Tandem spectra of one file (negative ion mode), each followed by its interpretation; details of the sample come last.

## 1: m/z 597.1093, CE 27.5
61.988; 4,
88.988; 5 C2HO4-,
165.019; 3,
182.022; 50 C8H6O5-•,
183.030; 52 C8H7O5-,
345.082; 100 C14H17O10-,
346.086; 4
Annotation: Best ion formula, uncertain: C25H25O17-.

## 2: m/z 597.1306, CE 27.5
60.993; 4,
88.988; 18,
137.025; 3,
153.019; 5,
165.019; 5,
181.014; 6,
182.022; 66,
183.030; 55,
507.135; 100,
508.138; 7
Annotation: No annotation.

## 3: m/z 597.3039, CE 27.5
59.014; 9 C2H3O2-,
78.959; 53 O3P-,
96.970; 8 H2O4P-,
152.996; 76 C3H6O5P-,
223.002; 8 C6H8O7P-,
241.012; 20 C6H10O8P-,
281.248; 61 C18H33O2-,
282.252; 3,
315.049; 9 C9H16O10P-,
597.305; 100 C27H50O12P- (precursor)
Annotation: Fragments are those of a lysophosphatidylinositol. Mass fits LPI 18:1, C27H51O12P, as [M-H]-. The chain is known only by its carbons and double bonds.

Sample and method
Source given for the study: Pleuropterus multiflorus
Acquired on: Q Exactive
Study: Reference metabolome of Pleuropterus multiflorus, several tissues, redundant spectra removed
